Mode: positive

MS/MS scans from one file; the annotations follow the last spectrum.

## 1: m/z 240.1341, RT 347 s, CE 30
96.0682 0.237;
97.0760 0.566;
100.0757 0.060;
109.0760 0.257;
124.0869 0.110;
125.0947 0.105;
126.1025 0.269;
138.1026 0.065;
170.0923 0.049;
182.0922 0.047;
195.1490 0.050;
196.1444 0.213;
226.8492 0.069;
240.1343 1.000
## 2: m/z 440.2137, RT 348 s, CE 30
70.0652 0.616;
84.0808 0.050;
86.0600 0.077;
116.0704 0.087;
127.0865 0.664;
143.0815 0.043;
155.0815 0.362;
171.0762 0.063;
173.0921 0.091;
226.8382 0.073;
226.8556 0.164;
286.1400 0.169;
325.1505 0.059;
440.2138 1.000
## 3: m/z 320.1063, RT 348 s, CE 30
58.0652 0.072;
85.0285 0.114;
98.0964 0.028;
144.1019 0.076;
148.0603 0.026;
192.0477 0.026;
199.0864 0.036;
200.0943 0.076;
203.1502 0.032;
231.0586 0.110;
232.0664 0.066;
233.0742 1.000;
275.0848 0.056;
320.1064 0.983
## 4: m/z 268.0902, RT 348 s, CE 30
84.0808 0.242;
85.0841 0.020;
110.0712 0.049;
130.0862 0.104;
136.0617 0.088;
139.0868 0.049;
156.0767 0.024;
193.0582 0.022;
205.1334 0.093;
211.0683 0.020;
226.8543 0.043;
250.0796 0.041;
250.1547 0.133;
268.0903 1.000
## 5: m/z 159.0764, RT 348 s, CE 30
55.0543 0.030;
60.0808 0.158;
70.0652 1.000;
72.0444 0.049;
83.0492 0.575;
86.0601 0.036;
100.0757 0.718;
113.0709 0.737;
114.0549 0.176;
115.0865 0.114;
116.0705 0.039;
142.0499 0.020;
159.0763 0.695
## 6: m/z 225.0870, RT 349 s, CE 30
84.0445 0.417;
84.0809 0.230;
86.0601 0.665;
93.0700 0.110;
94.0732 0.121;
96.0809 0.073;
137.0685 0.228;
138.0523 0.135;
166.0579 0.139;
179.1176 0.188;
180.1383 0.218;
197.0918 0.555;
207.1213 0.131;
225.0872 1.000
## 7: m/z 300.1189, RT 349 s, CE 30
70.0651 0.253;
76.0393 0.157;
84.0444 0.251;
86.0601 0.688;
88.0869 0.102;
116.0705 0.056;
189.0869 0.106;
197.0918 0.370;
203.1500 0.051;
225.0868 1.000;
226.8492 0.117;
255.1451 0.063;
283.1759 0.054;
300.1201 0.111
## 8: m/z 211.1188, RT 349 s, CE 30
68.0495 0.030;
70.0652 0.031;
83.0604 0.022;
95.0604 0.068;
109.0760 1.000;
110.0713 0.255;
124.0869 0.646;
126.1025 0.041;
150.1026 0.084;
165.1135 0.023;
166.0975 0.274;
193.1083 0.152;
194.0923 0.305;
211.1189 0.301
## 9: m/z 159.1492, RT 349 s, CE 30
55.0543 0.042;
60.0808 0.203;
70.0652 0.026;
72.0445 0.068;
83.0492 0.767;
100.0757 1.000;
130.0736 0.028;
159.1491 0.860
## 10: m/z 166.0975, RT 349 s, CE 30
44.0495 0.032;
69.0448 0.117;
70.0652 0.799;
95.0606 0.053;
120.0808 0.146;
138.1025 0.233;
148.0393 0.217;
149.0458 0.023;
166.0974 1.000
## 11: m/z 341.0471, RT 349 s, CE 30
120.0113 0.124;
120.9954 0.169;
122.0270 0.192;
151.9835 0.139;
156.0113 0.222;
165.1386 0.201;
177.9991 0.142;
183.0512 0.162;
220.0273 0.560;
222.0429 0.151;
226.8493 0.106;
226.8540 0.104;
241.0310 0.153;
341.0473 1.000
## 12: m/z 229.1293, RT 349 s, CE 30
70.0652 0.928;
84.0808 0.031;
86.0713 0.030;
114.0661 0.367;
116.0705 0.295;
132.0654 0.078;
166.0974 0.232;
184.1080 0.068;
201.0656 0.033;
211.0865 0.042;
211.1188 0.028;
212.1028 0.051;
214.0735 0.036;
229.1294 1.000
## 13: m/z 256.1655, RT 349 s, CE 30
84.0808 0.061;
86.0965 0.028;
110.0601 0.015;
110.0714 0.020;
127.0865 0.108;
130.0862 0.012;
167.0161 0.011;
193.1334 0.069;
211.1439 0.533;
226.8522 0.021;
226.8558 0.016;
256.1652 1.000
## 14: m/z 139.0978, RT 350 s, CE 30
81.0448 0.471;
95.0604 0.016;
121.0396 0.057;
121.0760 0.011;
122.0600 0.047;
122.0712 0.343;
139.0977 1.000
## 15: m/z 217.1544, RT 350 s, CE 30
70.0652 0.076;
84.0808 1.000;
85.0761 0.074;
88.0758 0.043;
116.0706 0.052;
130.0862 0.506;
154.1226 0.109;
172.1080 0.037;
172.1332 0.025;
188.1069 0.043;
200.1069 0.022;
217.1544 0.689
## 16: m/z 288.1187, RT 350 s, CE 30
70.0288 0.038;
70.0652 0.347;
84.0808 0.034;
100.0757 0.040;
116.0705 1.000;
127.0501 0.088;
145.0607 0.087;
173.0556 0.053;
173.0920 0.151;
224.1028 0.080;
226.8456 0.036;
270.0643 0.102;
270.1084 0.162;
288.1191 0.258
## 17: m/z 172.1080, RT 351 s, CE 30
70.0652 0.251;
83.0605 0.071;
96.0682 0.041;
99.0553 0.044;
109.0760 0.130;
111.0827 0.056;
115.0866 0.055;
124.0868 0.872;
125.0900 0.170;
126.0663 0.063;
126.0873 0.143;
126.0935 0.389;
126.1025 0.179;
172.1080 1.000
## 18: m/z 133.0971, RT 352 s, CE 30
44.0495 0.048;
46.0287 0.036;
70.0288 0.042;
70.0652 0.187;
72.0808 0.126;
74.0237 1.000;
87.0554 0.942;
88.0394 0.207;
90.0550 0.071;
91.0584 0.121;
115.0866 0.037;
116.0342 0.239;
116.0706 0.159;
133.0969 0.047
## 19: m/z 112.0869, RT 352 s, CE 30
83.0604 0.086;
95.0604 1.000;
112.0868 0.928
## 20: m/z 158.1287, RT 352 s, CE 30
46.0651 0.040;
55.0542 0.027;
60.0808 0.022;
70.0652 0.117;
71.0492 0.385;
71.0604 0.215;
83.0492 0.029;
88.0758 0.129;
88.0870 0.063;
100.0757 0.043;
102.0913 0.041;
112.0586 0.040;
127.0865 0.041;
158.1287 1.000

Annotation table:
1 (240.1341): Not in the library, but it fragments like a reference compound (CC(=O)CC(C)NC(Cc1cncn1C)C(=O)O) offset by -14.0157 = -CH2. So [M+H]+ of C11H17N3O3. Suggests one CH2 fewer (demethylated form or lower homolog). Treat the relationship as a lead only.
Peak formulas, by exact mass: m/z 97.0760 C5H9N2+; m/z 100.0757 C5H10NO+; m/z 109.0760 C6H9N2+; m/z 124.0869 C6H10N3+; m/z 126.1025 C6H12N3+; m/z 138.1026 C7H12N3+; m/z 170.0923 C7H12N3O2+ (C4H6O lost); m/z 182.0922 C8H12N3O2+ (C3H6O lost); m/z 196.1444 C10H18N3O+ (CO2 lost); m/z 240.1343 precursor
2 (440.2137): Likely formula C19H29N5O7 ([M+H]+, ion C19H30N5O7+).
Structure candidates for C19H29N5O7 [M+H]+, most likely first: NCC(=O)N1CCCC1C(=O)N1CC(O)CC1C(=O)NCC(=O)N1CCCC1C(=O)O (0.48); something else (0.52)
Peak formulas, by exact mass: m/z 70.0652 C4H8N+; m/z 84.0808 C5H10N+; m/z 86.0600 C4H8NO+; m/z 116.0704 C5H10NO2+; m/z 127.0865 C6H11N2O+; m/z 143.0815 C6H11N2O2+; m/z 155.0815 C7H11N2O2+; m/z 171.0762 C7H11N2O3+; m/z 173.0921 C7H13N2O3+; m/z 286.1400 C12H20N3O5+; m/z 325.1505 C14H21N4O5+; m/z 440.2138 precursor
3 (320.1063): C15H18N3O3S+ fits the precursor and fragments; [M+H]+ of C15H17N3O3S. Structure not assigned.
Peak formulas, by exact mass: m/z 58.0652 C3H8N+; m/z 85.0285 C4H5O2+; m/z 144.1019 C7H14NO2+; m/z 231.0586 C12H11N2OS+ (C3H7NO2 lost); m/z 233.0742 C12H13N2OS+ (C3H5NO2 lost); m/z 275.0848 C14H15N2O2S+ (CH3NO lost); m/z 320.1064 precursor
4 (268.0902): Likely formula C9H15N3O5 ([M+Na]+, ion C9H15N3NaO5+). Class: Carboxylic acids and derivatives. This ion alone may not settle the call.
Peak formulas, by exact mass: m/z 84.0808 C5H10N+; m/z 110.0712 C5H8N3+; m/z 130.0862 C6H12NO2+; m/z 139.0868 C7H11N2O+; m/z 156.0767 C6H10N3O2+; m/z 193.0582 C7H10N2NaO3+ (C2H5NO2 lost); m/z 211.0683 C7H12N2NaO4+ (C2H3NO lost); m/z 250.0796 C9H13N3NaO4+ (H2O lost); m/z 268.0903 precursor
5 (159.0764): Ion formula C6H11N2O3+; adduct and structure open. Class: Carboxylic acids and derivatives. Possibly formed in the source.
Peak formulas, by exact mass: m/z 60.0808 C3H10N+ (C3HNO3 lost); m/z 70.0652 C4H8N+ (C2H3NO3 lost); m/z 72.0444 C3H6NO+ (C3H5NO2 lost); m/z 83.0492 C5H7O+ (CH4N2O2 lost); m/z 100.0757 C5H10NO+ (CHNO2 lost); m/z 113.0709 C5H9N2O+ (CH2O2 lost); m/z 114.0549 C5H8NO2+ (CH3NO lost); m/z 115.0865 C5H11N2O+ (CO2 lost); m/z 159.0763 precursor
6 (225.0870): Ion formula C10H13N2O4+; adduct and structure open. This ion alone may not settle the call.
Peak formulas, by exact mass: m/z 84.0445 C4H6NO+; m/z 84.0809 C5H10N+; m/z 86.0601 C4H8NO+; m/z 93.0700 C7H9+; m/z 96.0809 C6H10N+; m/z 197.0918 C9H13N2O3+ (CO lost); m/z 225.0872 precursor
7 (300.1189): Ion formula C12H18N3O6+; adduct and structure open. This ion alone may not settle the call.
Peak formulas, by exact mass: m/z 70.0651 C4H8N+; m/z 76.0393 C2H6NO2+; m/z 84.0444 C4H6NO+; m/z 86.0601 C4H8NO+; m/z 88.0869 C3H10N3+; m/z 116.0705 C5H10NO2+; m/z 189.0869 C7H13N2O4+; m/z 197.0918 C9H13N2O3+; m/z 225.0868 C10H13N2O4+ (C2H5NO2 lost); m/z 300.1201 precursor
8 (211.1188): Ion formula C9H15N4O2+; adduct and structure open. Class: Carboxylic acids and derivatives.
Peak formulas, by exact mass: m/z 95.0604 C5H7N2+; m/z 109.0760 C6H9N2+; m/z 110.0713 C5H8N3+; m/z 124.0869 C6H10N3+ (C3H5NO2 lost); m/z 126.1025 C6H12N3+ (C3H3NO2 lost); m/z 150.1026 C8H12N3+ (CH3NO2 lost); m/z 166.0975 C8H12N3O+ (CH3NO lost); m/z 193.1083 C9H13N4O+ (H2O lost); m/z 194.0923 C9H12N3O2+ (NH3 lost); m/z 211.1189 precursor
9 (159.1492): Ion formula C8H19N2O+; adduct and structure open.
Structure candidates for C8H19N2O [M]+, most likely first: (5-amino-5-oxopentyl)-trimethylazanium, C[N+](C)(C)CCCCC(N)=O (0.07); (5-amino-5-oxopentan-2-yl)-trimethylazanium, CC(CCC(N)=O)[N+](C)(C)C (0.04); CC(CC(N)=O)C[N+](C)(C)C (in silico) (0.03); something else (0.86)
Peak formulas, by exact mass: m/z 55.0543 C4H7+; m/z 60.0808 C3H10N+ (C5H9NO lost); m/z 72.0445 C3H6NO+ (C5H13N lost); m/z 83.0492 C5H7O+ (C3H12N2 lost); m/z 100.0757 C5H10NO+ (C3H9N lost); m/z 159.1491 precursor
10 (166.0975): Ion formula C8H12N3O+; adduct and structure open. Possibly formed in the source.
Peak formulas, by exact mass: m/z 69.0448 C3H5N2+ (C5H7NO lost); m/z 70.0652 C4H8N+ (C4H4N2O lost); m/z 95.0606 C5H7N2+ (C3H5NO lost); m/z 138.1025 C7H12N3+ (CO lost); m/z 166.0974 precursor
11 (341.0471): Likely formula C10H16N2O7S2 ([M+H]+, ion C10H17N2O7S2+). Class: Carboxylic acids and derivatives.
Structure candidates for C10H16N2O7S2 [M+H]+, most likely first: NC(CSSCC(NC(=O)CCC(=O)O)C(=O)O)C(=O)O (in silico) (0.20); something else (0.80)
Peak formulas, by exact mass: m/z 120.0113 C3H6NO2S+; m/z 120.9954 C3H5O3S+; m/z 122.0270 C3H8NO2S+; m/z 156.0113 C6H6NO2S+; m/z 165.1386 C10H17N2+; m/z 183.0512 C6H15O2S2+; m/z 220.0273 C7H10NO5S+; m/z 222.0429 C7H12NO5S+; m/z 241.0310 C6H13N2O4S2+; m/z 341.0473 precursor
12 (229.1293): C9H16N4O3, [M+H]+: N(delta)-(5-Methyl-4-oxo-2-imidazolin-2-yl)ornithine or an isomer (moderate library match). N1=C(NCCCC(N)C(=O)O)NC(=O)C1C The isomer Cc1[nH]c(NCCCC(N)C(=O)O)nc1O fits about as well. Class: Carboxylic acids and derivatives.
Peak formulas, by exact mass: m/z 70.0652 C4H8N+; m/z 86.0713 C3H8N3+; m/z 114.0661 C4H8N3O+; m/z 116.0705 C5H10NO2+; m/z 166.0974 C8H12N3O+ (CH5NO2 lost); m/z 184.1080 C8H14N3O2+ (CH3NO lost); m/z 211.1188 C9H15N4O2+ (H2O lost); m/z 212.1028 C9H14N3O3+ (NH3 lost); m/z 229.1294 precursor
13 (256.1655): Likely formula C12H21N3O3 ([M+H]+, ion C12H22N3O3+).
Structure candidates for C12H21N3O3 [M+H]+, most likely first: Pyrrolysine, CC1CC=NC1C(=O)NCCCCC(N)C(=O)O (0.41); NC(CCCCNC(=O)C1CCCC=N1)C(=O)O (0.30); NC(CCCCNN1CCC=C(C=O)C1)C(=O)O (0.08); something else (0.21)
Peak formulas, by exact mass: m/z 84.0808 C5H10N+; m/z 86.0965 C5H12N+; m/z 127.0865 C6H11N2O+; m/z 193.1334 C11H17N2O+ (CH5NO2 lost); m/z 211.1439 C11H19N2O2+ (CH3NO lost); m/z 256.1652 precursor
14 (139.0978): Ion formula C6H11N4+; adduct and structure open. Class: Diazines.
Peak formulas, by exact mass: m/z 81.0448 C4H5N2+ (C2H6N2 lost); m/z 122.0712 C6H8N3+ (NH3 lost); m/z 139.0977 precursor
15 (217.1544): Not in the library, but it fragments like N-Methyllysine (CNCCCCC(N)C(=O)O) offset by +56.0262 = +C3H4O. That gives C10H20N2O3 ([M+H]+). The link is tentative.
Peak formulas, by exact mass: m/z 70.0652 C4H8N+; m/z 84.0808 C5H10N+; m/z 85.0761 C4H9N2+; m/z 130.0862 C6H12NO2+ (C4H9NO lost); m/z 154.1226 C9H16NO+ (CH5NO2 lost); m/z 172.1332 C9H18NO2+ (CH3NO lost); m/z 217.1544 precursor
16 (288.1187): Likely formula C11H17N3O6 ([M+H]+, ion C11H18N3O6+).
Structure candidates for C11H17N3O6 [M+H]+, most likely first: Asp-Gly-Pro, NC(CC(=O)O)C(=O)NCC(=O)N1CCCC1C(=O)O (0.27); NC(CC(=O)NCC(=O)N1CCCC1C(=O)O)C(=O)O (in silico) (0.09); something else (0.64)
Peak formulas, by exact mass: m/z 70.0652 C4H8N+; m/z 116.0705 C5H10NO2+; m/z 127.0501 C5H7N2O2+; m/z 145.0607 C5H9N2O3+; m/z 173.0556 C6H9N2O4+; m/z 173.0920 C7H13N2O3+; m/z 224.1028 C10H14N3O3+ (CH2O2 + H2O lost); m/z 270.1084 C11H16N3O5+ (H2O lost); m/z 288.1191 precursor
17 (172.1080): Ion formula C7H14N3O2+; adduct and structure open.
Peak formulas, by exact mass: m/z 70.0652 C4H8N+; m/z 83.0605 C4H7N2+ (C3H7NO2 lost); m/z 99.0553 C4H7N2O+ (C3H7NO lost); m/z 109.0760 C6H9N2+ (CH5NO2 lost); m/z 115.0866 C5H11N2O+ (C2H3NO lost); m/z 124.0868 C6H10N3+ (CH4O2 lost); m/z 126.0663 C5H8N3O+ (C2H6O lost); m/z 126.1025 C6H12N3+ (CH2O2 lost); m/z 172.1080 precursor
18 (133.0971): Ion formula C5H13N2O2+; adduct and structure open. Class: Carboxylic acids and derivatives.
Peak formulas, by exact mass: m/z 44.0495 C2H6N+ (C3H7NO2 lost); m/z 70.0288 C3H4NO+ (C2H9NO lost); m/z 70.0652 C4H8N+ (CH5NO2 lost); m/z 72.0808 C4H10N+ (CH3NO2 lost); m/z 74.0237 C2H4NO2+ (C3H9N lost); m/z 87.0554 C3H7N2O+ (C2H6O lost); m/z 88.0394 C3H6NO2+ (C2H7N lost); m/z 90.0550 C3H8NO2+ (C2H5N lost); m/z 116.0706 C5H10NO2+ (NH3 lost); m/z 133.0969 precursor
19 (112.0869): Histamine, NCCc1c[nH]cn1 or a close isomer (C5H9N3, [M+H]+). Class: Organonitrogen compounds.
Structure candidates for C5H9N3 [M+H]+, most likely first: Histamine, NCCc1c[nH]cn1 (0.48); something else (0.52)
Peak formulas, by exact mass: m/z 83.0604 C4H7N2+ (CH3N lost); m/z 95.0604 C5H7N2+ (NH3 lost); m/z 112.0868 precursor
20 (158.1287): Ion formula C7H16N3O+; adduct and structure open. Possibly formed in the source.
Peak formulas, by exact mass: m/z 46.0651 C2H8N+; m/z 55.0542 C4H7+; m/z 60.0808 C3H10N+ (C4H6N2O lost); m/z 70.0652 C4H8N+ (C3H8N2O lost); m/z 71.0492 C4H7O+ (C3H9N3 lost); m/z 71.0604 C3H7N2+ (C4H9NO lost); m/z 83.0492 C5H7O+ (C2H9N3 lost); m/z 88.0758 C4H10NO+ (C3H6N2 lost); m/z 88.0870 C3H10N3+ (C4H6O lost); m/z 100.0757 C5H10NO+ (C2H6N2 lost); m/z 102.0913 C5H12NO+ (C2H4N2 lost); m/z 127.0865 C6H11N2O+ (CH5N lost); m/z 158.1287 precursor
